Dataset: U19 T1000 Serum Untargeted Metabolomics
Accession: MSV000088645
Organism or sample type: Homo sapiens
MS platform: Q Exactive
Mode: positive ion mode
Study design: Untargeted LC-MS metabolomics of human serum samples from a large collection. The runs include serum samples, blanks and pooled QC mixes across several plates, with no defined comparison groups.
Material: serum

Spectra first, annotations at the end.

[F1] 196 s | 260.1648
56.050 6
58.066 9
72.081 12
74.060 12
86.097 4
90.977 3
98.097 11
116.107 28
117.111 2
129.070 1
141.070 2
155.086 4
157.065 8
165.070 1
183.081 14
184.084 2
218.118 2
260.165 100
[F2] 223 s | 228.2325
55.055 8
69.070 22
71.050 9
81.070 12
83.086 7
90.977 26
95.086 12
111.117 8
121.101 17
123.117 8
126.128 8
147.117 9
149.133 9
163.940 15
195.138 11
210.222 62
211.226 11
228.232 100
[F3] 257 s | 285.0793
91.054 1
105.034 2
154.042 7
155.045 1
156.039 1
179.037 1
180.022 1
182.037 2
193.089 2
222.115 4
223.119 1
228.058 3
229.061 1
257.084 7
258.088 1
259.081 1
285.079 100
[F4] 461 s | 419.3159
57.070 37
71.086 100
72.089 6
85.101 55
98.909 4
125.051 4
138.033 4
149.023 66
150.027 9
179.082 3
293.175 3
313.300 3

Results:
F1 (260.1648): Ion C16H22NO2+, likely [M+H]+ of C16H21NO2; structure open. Class: Naphthalenes.
Peak assignments: 56.050 C3H6N+; 58.066 C3H8N+; 72.081 C4H10N+; 74.060 C3H8NO+; 86.097 C5H12N+; 98.097 C6H12N+; 116.107 C6H14NO+; 141.070 C11H9+; 155.086 C12H11+; 157.065 C11H9O+; 165.070 C13H9+ (C3H13NO2 lost); 183.081 C13H11O+ (C3H11NO lost); 218.118 C13H16NO2+ (C3H6 lost); 260.165 C16H22NO2+ precursor
F2 (228.2325): The ion is C14H30NO+. Estimated probability 0.96.
Peak assignments: 55.055 C4H7+; 69.070 C5H9+; 71.050 C4H7O+; 81.070 C6H9+; 83.086 C6H11+; 95.086 C7H11+; 111.117 C8H15+; 121.101 C9H13+; 123.117 C9H15+; 126.128 C8H16N+; 210.222 C14H28N+ (H2O lost); 228.232 C14H30NO+ precursor
F3 (285.0793): Ion C16H14ClN2O+, likely [M+H]+ of C16H13ClN2O; structure open. Class: Benzodiazepines.
Peak assignments: 91.054 C7H7+; 105.034 C7H5O+; 154.042 C8H9ClN+; 179.037 C9H8ClN2+; 180.022 C9H7ClNO+; 182.037 C9H9ClNO+; 193.089 C14H11N+•; 222.115 C15H14N2+•; 228.058 C14H11ClN+ (C2H3NO lost); 257.084 C15H14ClN2+ (CO lost); 285.079 C16H14ClN2O+ precursor
F4 (419.3159): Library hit: Diisononyl phthalate; C26H42O4; [M+H]+; CC(C)CCCCCCOC(=O)c1ccccc1C(=O)OCCCCCCC(C)C. No standard was run, so an isomer is possible. Compound class: Benzenoids / Benzene and substituted derivatives.
Peak assignments: 57.070 C4H9+; 71.086 C5H11+; 85.101 C6H13+; 149.023 C8H5O3+; 293.175 C17H25O4+
